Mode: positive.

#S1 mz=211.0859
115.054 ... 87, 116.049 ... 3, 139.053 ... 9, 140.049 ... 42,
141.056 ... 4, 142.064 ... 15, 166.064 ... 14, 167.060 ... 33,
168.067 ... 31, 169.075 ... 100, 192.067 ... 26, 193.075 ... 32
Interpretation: Ion C13H11N2O+, likely [M+H]+ of C13H10N2O; structure open. (p = 0.89). Retention time: 12.5 min.
Peaks: 193.075 C13H9N2+ | 169.075 C11H9N2+ | 167.060 C11H7N2+ | 166.064 C12H8N+ | 142.064 C10H8N+ | 140.049 C10H6N+ | 139.053 C11H7+ | 115.054 C9H7+

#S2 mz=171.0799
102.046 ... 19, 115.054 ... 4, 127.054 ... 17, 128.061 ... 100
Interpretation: Composition C12H11O+; not identified further. Possibly formed in the source. (p = 1.00). Retention time: 14.4 min.
Peaks: 127.054 C10H7+

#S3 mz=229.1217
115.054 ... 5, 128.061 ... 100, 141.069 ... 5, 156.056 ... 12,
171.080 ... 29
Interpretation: Composition C15H17O2+; not identified further. Likely class: Naphthalenes. (p = 1.00). Retention time: 14.5 min.
Peaks: 171.080 C12H11O+ | 141.069 C11H9+ | 115.054 C9H7+

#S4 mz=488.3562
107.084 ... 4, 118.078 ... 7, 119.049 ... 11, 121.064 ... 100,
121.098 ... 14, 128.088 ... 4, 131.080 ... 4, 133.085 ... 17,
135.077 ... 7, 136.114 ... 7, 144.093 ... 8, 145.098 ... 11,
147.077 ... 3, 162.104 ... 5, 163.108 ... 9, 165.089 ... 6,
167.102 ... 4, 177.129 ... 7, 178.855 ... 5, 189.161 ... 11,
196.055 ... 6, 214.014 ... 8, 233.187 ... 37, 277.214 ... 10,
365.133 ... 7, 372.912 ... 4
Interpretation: No annotation. Retention time: 16.9 min.

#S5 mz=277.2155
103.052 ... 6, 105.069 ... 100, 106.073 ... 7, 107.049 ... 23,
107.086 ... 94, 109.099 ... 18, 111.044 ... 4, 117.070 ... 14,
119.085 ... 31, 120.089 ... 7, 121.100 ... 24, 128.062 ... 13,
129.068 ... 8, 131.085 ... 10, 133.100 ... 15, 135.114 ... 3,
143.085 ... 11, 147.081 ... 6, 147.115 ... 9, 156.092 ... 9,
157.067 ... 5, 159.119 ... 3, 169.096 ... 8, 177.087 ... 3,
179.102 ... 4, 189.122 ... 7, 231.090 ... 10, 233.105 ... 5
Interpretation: Composition C18H29O2+; not identified further. (p = 1.00). Retention time: 17.0 min.
Peaks: 147.115 C11H15+ | 143.085 C11H11+ | 133.100 C10H13+ | 131.085 C10H11+ | 121.100 C9H13+ | 119.085 C9H11+ | 117.070 C9H9+ | 111.044 C6H7O2+ | 107.086 C8H11+ | 107.049 C7H7O+ | 105.069 C8H9+ | 103.052 C8H7+

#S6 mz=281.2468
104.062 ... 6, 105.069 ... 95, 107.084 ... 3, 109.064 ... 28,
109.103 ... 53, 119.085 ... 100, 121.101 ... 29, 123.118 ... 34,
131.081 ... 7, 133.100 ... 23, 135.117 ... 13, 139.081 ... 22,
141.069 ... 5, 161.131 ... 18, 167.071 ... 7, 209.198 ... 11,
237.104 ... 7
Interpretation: Composition C18H33O2+; not identified further. (p = 1.00). Retention time: 17.0 min.
Peaks: 135.117 C10H15+ | 133.100 C10H13+ | 121.101 C9H13+ | 119.085 C9H11+ | 109.064 C7H9O+ | 105.069 C8H9+

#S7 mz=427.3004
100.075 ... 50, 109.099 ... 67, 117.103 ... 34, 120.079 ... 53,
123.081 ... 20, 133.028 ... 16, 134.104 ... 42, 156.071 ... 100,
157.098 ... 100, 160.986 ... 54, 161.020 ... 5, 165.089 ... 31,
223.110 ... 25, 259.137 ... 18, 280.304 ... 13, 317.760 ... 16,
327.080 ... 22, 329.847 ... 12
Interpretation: No annotation. Retention time: 20.0 min.

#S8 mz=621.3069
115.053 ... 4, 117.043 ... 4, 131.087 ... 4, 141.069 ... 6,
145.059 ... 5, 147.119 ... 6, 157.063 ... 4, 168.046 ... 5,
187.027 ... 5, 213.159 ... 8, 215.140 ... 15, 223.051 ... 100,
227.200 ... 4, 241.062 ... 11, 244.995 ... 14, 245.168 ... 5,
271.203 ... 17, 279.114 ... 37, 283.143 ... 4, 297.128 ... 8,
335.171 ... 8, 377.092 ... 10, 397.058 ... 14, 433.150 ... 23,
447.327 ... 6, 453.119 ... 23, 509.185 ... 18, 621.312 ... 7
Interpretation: Ion C33H51O7P2+, likely [M+H]+ of C33H50O7P2; structure open. (p = 0.91). Retention time: 22.3 min.
Peaks: 621.312 C33H51O7P2+ precursor | 509.185 C25H35O7P2+ | 453.119 C21H27O7P2+ | 433.150 C19H31O7P2+ | 397.058 C17H19O7P2+ | 377.092 C15H23O7P2+ | 335.171 C12H33O6P2+ | 297.128 C22H17O+ | 283.143 C15H24O3P+ | 271.203 C19H27O+ | 244.995 C5H11O7P2+ | 241.062 C11H14O4P+ | 223.051 C11H12O3P+ | 215.140 C15H19O+ | 187.027 C4H13O4P2+ | 141.069 C11H9+ | 115.053 C9H7+
Structure candidates for C33H50O7P2 [M+H]+, most likely first: CC(C)(C)c1ccc(OP2OCC3(CO2)COP(=O)(Oc2ccc(C(C)(C)C)cc2C(C)(C)C)OC3)c(C(C)(C)C)c1 (30%) | CC(C)(C)c1ccc(OP2(=O)OCC3(CO2)COP(=O)(c2ccc(C(C)(C)C)cc2C(C)(C)C)OC3)c(C(C)(C)C)c1 (in silico) (3%) | other (67%)

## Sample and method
Organism listed for the study: Environmental
Acquired on: Agilent 6545 LC/Q-TOF
Sample: medium: GAM medium; treatment: Nabumetone
Study: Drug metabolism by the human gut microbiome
Keywords: Human microbiome, drug metabolism
